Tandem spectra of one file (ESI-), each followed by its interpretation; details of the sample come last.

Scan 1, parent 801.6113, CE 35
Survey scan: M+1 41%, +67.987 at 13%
picco 758.3251: 54
picco 741.5883: 999 "C42H82N2O6P- loss of C2H4O2"
picco 736.7747: 47
picco 482.2766: 56
picco 370.3672: 47 "C23H48NO2-"
picco 251.9552: 47
picco 241.8239: 46
picco 180.8411: 48
picco 168.0420: 90 "C4H11NO4P-"
picco 140.1374: 34
picco 114.0503: 30
picco 112.9594: 31
picco 89.8934: 24
-> SM 38:2;O2, C43H85N2O6P, [M+HCOO]-; sphingomyelin by its class-specific fragments. Retention time: 7.5 min.

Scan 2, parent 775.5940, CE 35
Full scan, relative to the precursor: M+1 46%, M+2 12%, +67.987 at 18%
picco 715.5720: 999 "C40H80N2O6P- loss of C2H4O2"
picco 168.0421: 153 "C4H11NO4P-"
-> [M+HCOO]- of SM 36:1;O2, C41H83N2O6P. Confidence 0.96. Retention time: 7.4 min.

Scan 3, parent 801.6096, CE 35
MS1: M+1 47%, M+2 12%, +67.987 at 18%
picco 801.6082: 21 "C44H86N2O8P- precursor"
picco 741.5880: 999 "C42H82N2O6P- loss of C2H4O2"
picco 168.0419: 148 "C4H11NO4P-"
-> Fragments are those of a sphingomyelin. Mass fits SM 38:2;O2, C43H85N2O6P, as [M+HCOO]-. Retention time: 7.5 min.

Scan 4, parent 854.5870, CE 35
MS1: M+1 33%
picco 794.5672: 999 "C45H81NO8P- loss of C2H4O2"
picco 628.8525: 164
picco 537.2446: 173
picco 417.9066: 183
picco 395.7402: 167
picco 363.4272: 171
picco 303.2306: 480 "C20H31O2-"
picco 285.3316: 154
picco 283.2627: 326 "C18H35O2-"
picco 242.8343: 151
picco 143.0204: 142 "C2H7O7-"
picco 139.0535: 108
picco 101.0007: 90 "H6O4P-"
-> Fragments are those of a phosphatidylcholine. Mass fits PC 18:0_20:4, C46H84NO8P, as [M+HCOO]-. Retention time: 7.5 min.

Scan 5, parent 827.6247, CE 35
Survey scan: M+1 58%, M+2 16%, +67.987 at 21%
picco 767.6036: 999 "C44H84N2O6P- loss of C2H4O2"
picco 168.0419: 137 "C4H11NO4P-"
picco 96.9593: 34
-> Level 3: SM 40:3;O2 | C45H87N2O6P | [M+HCOO]-. Sum composition; the individual chains are not resolved. Retention time: 7.5 min.

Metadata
Sample origin: Homo sapiens
MS platform: Obitrap ID-X Tribrid
Study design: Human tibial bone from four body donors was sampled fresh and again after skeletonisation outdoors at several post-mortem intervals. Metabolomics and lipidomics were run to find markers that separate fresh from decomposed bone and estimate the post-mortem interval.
Sample metadata: clinical group: deceased body donor; material: tibial bone; decomposition stage: Fresh; time: 2-10 days (fresh, pre-placement); method: HILIC, negative ESI, metabolomics
Project: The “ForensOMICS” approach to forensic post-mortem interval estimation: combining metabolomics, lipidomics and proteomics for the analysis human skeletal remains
